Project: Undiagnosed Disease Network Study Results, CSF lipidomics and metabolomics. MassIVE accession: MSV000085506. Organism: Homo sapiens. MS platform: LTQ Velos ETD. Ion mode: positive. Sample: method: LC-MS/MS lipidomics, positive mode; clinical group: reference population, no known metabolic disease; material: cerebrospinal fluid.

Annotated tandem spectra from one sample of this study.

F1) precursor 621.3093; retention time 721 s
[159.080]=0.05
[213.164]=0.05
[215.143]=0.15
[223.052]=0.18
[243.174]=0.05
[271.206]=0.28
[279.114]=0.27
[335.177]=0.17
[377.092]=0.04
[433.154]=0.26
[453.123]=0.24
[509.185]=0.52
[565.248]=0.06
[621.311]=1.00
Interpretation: C33H51O7P2+; most likely C33H50O7P2 as [M+H]+. No structure assigned. Estimated probability 0.96.
Possible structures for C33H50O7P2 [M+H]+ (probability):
CC(C)(C)c1ccc(OP2OCC3(CO2)COP(=O)(Oc2ccc(C(C)(C)C)cc2C(C)(C)C)OC3)c(C(C)(C)C)c1, p=0.30
CC(C)(C)c1ccc(OP2(=O)OCC3(CO2)COP(=O)(c2ccc(C(C)(C)C)cc2C(C)(C)C)OC3)c(C(C)(C)C)c1 (in silico), p=0.04
not listed, p=0.66
Annotated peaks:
m/z 621.311 C33H51O7P2+ precursor
m/z 565.248 C29H43O7P2+ loss of C4H8
m/z 509.185 C25H35O7P2+
m/z 453.123 C21H27O7P2+
m/z 433.154 C19H31O7P2+
m/z 377.092 C15H23O7P2+
m/z 271.206 C19H27O+
m/z 243.174 C17H23O+
m/z 223.052 C11H12O3P+
m/z 215.143 C15H19O+
m/z 213.164 C16H21+
m/z 159.080 C11H11O+

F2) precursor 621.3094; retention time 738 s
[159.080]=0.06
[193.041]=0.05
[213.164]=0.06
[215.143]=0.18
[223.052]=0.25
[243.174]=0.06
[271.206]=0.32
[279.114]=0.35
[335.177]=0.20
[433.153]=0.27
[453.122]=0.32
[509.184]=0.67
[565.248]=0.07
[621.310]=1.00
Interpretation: C33H51O7P2+; most likely C33H50O7P2 as [M+H]+. No structure assigned. Estimated probability 0.96.
Possible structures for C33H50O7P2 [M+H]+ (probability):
CC(C)(C)c1ccc(OP2OCC3(CO2)COP(=O)(Oc2ccc(C(C)(C)C)cc2C(C)(C)C)OC3)c(C(C)(C)C)c1, p=0.30
CC(C)(C)c1ccc(OP2(=O)OCC3(CO2)COP(=O)(c2ccc(C(C)(C)C)cc2C(C)(C)C)OC3)c(C(C)(C)C)c1 (in silico), p=0.04
not listed, p=0.66
Annotated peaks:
m/z 621.310 C33H51O7P2+ precursor
m/z 565.248 C29H43O7P2+ loss of C4H8
m/z 509.184 C25H35O7P2+
m/z 453.122 C21H27O7P2+
m/z 433.153 C19H31O7P2+
m/z 271.206 C19H27O+
m/z 243.174 C17H23O+
m/z 215.143 C15H19O+
m/z 213.164 C16H21+
m/z 159.080 C11H11O+

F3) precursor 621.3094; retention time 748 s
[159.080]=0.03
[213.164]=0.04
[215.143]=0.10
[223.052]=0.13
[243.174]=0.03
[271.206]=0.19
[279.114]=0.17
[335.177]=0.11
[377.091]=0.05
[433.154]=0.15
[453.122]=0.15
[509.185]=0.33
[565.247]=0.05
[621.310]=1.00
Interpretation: C33H51O7P2+; most likely C33H50O7P2 as [M+H]+. No structure assigned. Estimated probability 0.96.
Possible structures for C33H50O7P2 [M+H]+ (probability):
CC(C)(C)c1ccc(OP2OCC3(CO2)COP(=O)(Oc2ccc(C(C)(C)C)cc2C(C)(C)C)OC3)c(C(C)(C)C)c1, p=0.30
CC(C)(C)c1ccc(OP2(=O)OCC3(CO2)COP(=O)(c2ccc(C(C)(C)C)cc2C(C)(C)C)OC3)c(C(C)(C)C)c1 (in silico), p=0.04
not listed, p=0.66
Annotated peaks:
m/z 621.310 C33H51O7P2+ precursor
m/z 565.247 C29H43O7P2+ loss of C4H8
m/z 509.185 C25H35O7P2+
m/z 453.122 C21H27O7P2+
m/z 433.154 C19H31O7P2+
m/z 377.091 C15H23O7P2+
m/z 271.206 C19H27O+
m/z 243.174 C17H23O+
m/z 223.052 C11H12O3P+
m/z 215.143 C15H19O+
m/z 213.164 C16H21+
m/z 159.080 C11H11O+

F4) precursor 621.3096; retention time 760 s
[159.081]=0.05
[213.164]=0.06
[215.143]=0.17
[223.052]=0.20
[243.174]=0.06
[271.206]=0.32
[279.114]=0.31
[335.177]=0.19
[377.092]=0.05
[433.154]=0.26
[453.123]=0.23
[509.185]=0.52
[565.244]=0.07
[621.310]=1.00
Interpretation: C33H51O7P2+; most likely C33H50O7P2 as [M+H]+. No structure assigned. Estimated probability 0.96.
Possible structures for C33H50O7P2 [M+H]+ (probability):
CC(C)(C)c1ccc(OP2OCC3(CO2)COP(=O)(Oc2ccc(C(C)(C)C)cc2C(C)(C)C)OC3)c(C(C)(C)C)c1, p=0.30
CC(C)(C)c1ccc(OP2(=O)OCC3(CO2)COP(=O)(c2ccc(C(C)(C)C)cc2C(C)(C)C)OC3)c(C(C)(C)C)c1 (in silico), p=0.04
not listed, p=0.66
Annotated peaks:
m/z 621.310 C33H51O7P2+ precursor
m/z 509.185 C25H35O7P2+
m/z 453.123 C21H27O7P2+
m/z 433.154 C19H31O7P2+
m/z 377.092 C15H23O7P2+
m/z 271.206 C19H27O+
m/z 243.174 C17H23O+
m/z 223.052 C11H12O3P+
m/z 215.143 C15H19O+
m/z 213.164 C16H21+
m/z 159.081 C11H11O+

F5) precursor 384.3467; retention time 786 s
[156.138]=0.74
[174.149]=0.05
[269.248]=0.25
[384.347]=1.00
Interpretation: C23H46NO3+; most likely C23H45NO3 as [M+H]+. No structure assigned. Estimated probability 0.90.
Annotated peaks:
m/z 384.347 C23H46NO3+ precursor
m/z 269.248 C17H33O2+
m/z 174.149 C9H20NO2+
m/z 156.138 C9H18NO+

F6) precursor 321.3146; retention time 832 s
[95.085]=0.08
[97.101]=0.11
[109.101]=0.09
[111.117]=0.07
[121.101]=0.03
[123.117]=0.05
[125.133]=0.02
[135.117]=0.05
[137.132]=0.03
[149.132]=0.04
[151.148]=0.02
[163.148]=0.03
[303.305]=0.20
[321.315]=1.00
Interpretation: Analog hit: Lactobacillic acid | CCCCCCC1CC1CCCCCCCCCC(=O)O | [M+H-H2O]+ | delta +42.0470 | +C3H6. (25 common, 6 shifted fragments) Ion formula C22H41O+.
Annotated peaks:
m/z 321.315 C22H41O+ precursor
m/z 303.305 C22H39+ loss of H2O
m/z 163.148 C12H19+
m/z 151.148 C11H19+
m/z 149.132 C11H17+
m/z 137.132 C10H17+
m/z 135.117 C10H15+
m/z 125.133 C9H17+
m/z 123.117 C9H15+
m/z 121.101 C9H13+
m/z 111.117 C8H15+
m/z 109.101 C8H13+
m/z 97.101 C7H13+
m/z 95.085 C7H11+

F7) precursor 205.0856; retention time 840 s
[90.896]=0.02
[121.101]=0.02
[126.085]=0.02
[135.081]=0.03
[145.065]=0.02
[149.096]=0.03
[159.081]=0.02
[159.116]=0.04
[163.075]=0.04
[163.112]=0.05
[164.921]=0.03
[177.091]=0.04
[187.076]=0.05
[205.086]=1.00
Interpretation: Composition C12H13O3+; not identified further. Estimated probability 0.99.
Possible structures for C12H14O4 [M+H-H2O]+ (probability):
7,8-dihydroxy-3,5,7-trimethyl-8H-isochromen-6-one, CC1=CC2=C(C)C(=O)C(C)(O)C(O)C2=CO1, p=0.14
not listed, p=0.86
Annotated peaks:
m/z 205.086 C12H13O3+ precursor
m/z 187.076 C12H11O2+ loss of H2O
m/z 177.091 C11H13O2+ loss of CO
m/z 163.075 C10H11O2+ loss of C2H2O
m/z 159.081 C11H11O+ loss of CH2O2
m/z 149.096 C10H13O+ loss of C2O2
m/z 145.065 C10H9O+ loss of C2H4O2
m/z 135.081 C9H11O+ loss of C3H2O2
m/z 121.101 C9H13+ loss of C3O3

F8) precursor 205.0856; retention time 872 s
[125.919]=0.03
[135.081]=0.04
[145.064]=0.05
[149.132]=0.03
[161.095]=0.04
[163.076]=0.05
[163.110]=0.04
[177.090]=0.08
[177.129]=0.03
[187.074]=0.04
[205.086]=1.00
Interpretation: Composition C12H13O3+; not identified further. Estimated probability 0.98.
Annotated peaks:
m/z 205.086 C12H13O3+ precursor
m/z 177.090 C11H13O2+ loss of CO
m/z 163.076 C10H11O2+ loss of C2H2O
m/z 145.064 C10H9O+ loss of C2H4O2
m/z 135.081 C9H11O+ loss of C3H2O2

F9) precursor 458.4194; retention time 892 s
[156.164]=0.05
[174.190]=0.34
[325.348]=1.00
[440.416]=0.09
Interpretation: Composition C27H56NO4+; not identified further. Estimated probability 0.91.
Annotated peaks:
m/z 325.348 C22H45O+

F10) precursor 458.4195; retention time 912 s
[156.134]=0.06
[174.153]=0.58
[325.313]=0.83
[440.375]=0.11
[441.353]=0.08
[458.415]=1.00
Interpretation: No confident match or formula.

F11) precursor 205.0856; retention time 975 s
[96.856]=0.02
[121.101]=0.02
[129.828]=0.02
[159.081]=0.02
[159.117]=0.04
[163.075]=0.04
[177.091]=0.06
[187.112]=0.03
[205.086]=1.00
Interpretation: Composition C12H13O3+; not identified further. Estimated probability 1.00.
Annotated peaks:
m/z 205.086 C12H13O3+ precursor
m/z 177.091 C11H13O2+ loss of CO
m/z 163.075 C10H11O2+ loss of C2H2O
m/z 159.081 C11H11O+ loss of CH2O2
m/z 121.101 C9H13+ loss of C3O3

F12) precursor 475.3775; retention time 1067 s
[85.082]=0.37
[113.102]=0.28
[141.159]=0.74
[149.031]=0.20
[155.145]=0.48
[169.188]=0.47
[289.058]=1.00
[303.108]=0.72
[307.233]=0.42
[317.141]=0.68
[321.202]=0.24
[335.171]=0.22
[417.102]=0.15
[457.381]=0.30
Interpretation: Unknown.
